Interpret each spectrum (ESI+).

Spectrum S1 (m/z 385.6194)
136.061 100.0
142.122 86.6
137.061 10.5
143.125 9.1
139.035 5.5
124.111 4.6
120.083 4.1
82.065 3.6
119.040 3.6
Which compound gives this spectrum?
Unassigned. tR 168 s.

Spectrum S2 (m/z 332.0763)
314.065 100.0 (C16H12NO6+ (H2O lost))
296.055 96.8 (C16H10NO5+ (2 H2O lost))
268.059 67.0 (C15H10NO4+ (CH2O2 + H2O lost))
286.071 44.9 (C15H12NO5+ (CH2O2 lost))
240.066 39.0 (C14H10NO3+ (C2H4O4 lost))
212.072 24.0
332.076 23.0 (C16H14NO7+ precursor)
226.048 18.8
254.047 16.8
297.063 15.6 (C16H11NO5+•)
315.069 15.6
269.063 14.7
198.053 13.2
242.083 12.3
What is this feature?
Ion C16H14NO7+, likely [M+H]+ of C16H13NO7; structure open. Confidence 0.90. tR 193 s.

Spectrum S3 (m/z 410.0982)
374.077 100.0 (C20H12N3O5+ (2 H2O lost))
392.088 82.1 (C20H14N3O6+ (H2O lost))
410.098 21.6 (C20H16N3O7+ precursor)
375.081 21.4
320.067 15.9
393.091 12.1
346.083 10.5
330.087 10.4 (C19H12N3O3+ (CH4O4 lost))
178.050 5.3 (C9H8NO3+)
318.089 5.3
239.045 4.3 (C13H7N2O3+)
357.051 4.0
329.059 3.8
292.068 3.6
Annotation?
Ion C20H16N3O7+, likely [M+H]+ of C20H15N3O7; structure open. Confidence 0.97. tR 202 s.

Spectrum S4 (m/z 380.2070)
275.127 100.0 (C16H19O4+)
85.029 58.9 (C4H5O2+)
145.100 54.8 (C11H13+)
380.209 41.0 (C20H30NO6+ precursor)
191.106 35.9 (C12H15O2+)
117.069 17.7 (C9H9+)
163.076 15.8 (C10H11O2+)
136.062 13.3
173.097 13.1
276.129 12.4
126.128 10.9 (C8H16N+)
144.101 9.5 (C7H14NO2+)
146.104 8.1
192.110 6.1
Annotation?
Ion C20H30NO6+, likely [M+H]+ of C20H29NO6; structure open. Likely class: Fatty Acyls. Confidence 0.93. tR 212 s.
Ranked candidates for C20H29NO6 [M+H]+: 0.12 CC(Cc1ccc(C(C)C(=O)O)cc1)C(=O)OC(CC(=O)[O-])C[N+](C)(C)C (in silico); 0.06 CC(Cc1ccc(C(C)C(=O)OC(CC(=O)[O-])C[N+](C)(C)C)cc1)C(=O)O (in silico); 0.82 none of these

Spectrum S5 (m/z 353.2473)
143.084 100.0 (C11H11+)
145.101 88.6 (C11H13+)
235.147 83.4 (C18H19+)
245.153 70.3 (C16H21O2+)
209.133 69.5 (C16H17+)
297.185 67.1
183.115 64.0 (C14H15+)
157.101 63.8 (C12H13+)
317.224 58.3 (C24H29+ (2 H2O lost))
185.132 57.7 (C14H17+)
353.245 54.9 (C24H33O2+ precursor)
253.157 54.8 (C18H21O+)
271.170 53.0 (C18H23O2+ (C6H10 lost))
169.102 52.8
Best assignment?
Composition C24H33O2+; not identified further. Likely class: Steroids and steroid derivatives. Confidence 1.00. tR 292 s.

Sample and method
Species: Homo sapiens
MS platform: impact
Sample: clinical group: ulcerative colitis; treatment: surgery (ileocolonic resection or colectomy); material: feces
Project: SEED Grants - IBD Fecal
MassIVE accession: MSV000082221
